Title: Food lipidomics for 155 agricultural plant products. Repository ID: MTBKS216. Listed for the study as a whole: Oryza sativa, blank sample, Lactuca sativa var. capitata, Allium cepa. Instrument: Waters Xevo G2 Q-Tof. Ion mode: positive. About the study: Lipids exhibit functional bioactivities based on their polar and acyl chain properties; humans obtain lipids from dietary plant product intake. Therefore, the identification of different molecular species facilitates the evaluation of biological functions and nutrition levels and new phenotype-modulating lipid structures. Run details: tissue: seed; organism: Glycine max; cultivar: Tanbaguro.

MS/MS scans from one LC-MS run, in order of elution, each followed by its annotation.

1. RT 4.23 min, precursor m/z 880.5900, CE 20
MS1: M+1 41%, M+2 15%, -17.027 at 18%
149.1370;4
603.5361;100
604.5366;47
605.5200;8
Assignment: phosphatidylinositol; PI 36:2; C45H83O13P; [M+NH4]+.
Fragment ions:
  603.5361 C39H71O4+

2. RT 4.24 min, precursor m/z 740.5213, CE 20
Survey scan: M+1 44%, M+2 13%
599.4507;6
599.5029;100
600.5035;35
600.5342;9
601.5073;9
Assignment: PE 36:4, C41H74NO8P, [M+H]+; phosphatidylethanolamine by its class-specific fragments.
Fragment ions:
  599.5029 C39H67O4+
  600.5342 C39H70NO3+

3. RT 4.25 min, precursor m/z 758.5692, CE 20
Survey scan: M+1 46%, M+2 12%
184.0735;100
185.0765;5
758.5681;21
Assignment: Fragments are those of a phosphatidylcholine. Mass fits PC 34:2, C42H80NO8P, as [M+H]+. Sum composition; the individual chains are not resolved.
Fragment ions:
  184.0735 C5H15NO4P+
  758.5681 C42H81NO8P+ precursor

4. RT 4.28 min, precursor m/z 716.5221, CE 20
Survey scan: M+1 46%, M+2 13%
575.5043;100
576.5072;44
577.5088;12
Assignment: Fragments are those of a phosphatidylethanolamine. Mass fits PE 34:2, C39H74NO8P, as [M+H]+. Sum composition; the individual chains are not resolved.
Fragment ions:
  575.5043 C37H67O4+

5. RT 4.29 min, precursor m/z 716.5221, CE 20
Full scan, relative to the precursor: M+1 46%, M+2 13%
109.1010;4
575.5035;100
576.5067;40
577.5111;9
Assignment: PE 34:2, C39H74NO8P, [M+H]+; phosphatidylethanolamine by its class-specific fragments.
Fragment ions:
  109.1010 C8H13+
  575.5035 C37H67O4+

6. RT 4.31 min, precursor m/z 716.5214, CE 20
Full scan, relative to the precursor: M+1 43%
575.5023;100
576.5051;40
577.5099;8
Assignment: Lipid: PE 34:2 (C39H74NO8P, [M+H]+).
Fragment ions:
  575.5023 C37H67O4+

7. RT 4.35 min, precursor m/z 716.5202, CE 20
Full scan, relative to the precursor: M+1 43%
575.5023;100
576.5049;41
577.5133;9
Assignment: [M+H]+ of PE 34:2, C39H74NO8P (rule-based lipid annotation).
Fragment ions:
  575.5023 C37H67O4+

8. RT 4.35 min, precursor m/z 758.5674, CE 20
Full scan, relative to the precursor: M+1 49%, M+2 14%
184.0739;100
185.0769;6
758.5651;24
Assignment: Ion C42H81NO8P+, likely [M+H]+ of C42H80NO8P; structure open. (p = 0.93).
Fragment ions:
  184.0739 C5H15NO4P+
  758.5651 C42H81NO8P+ precursor
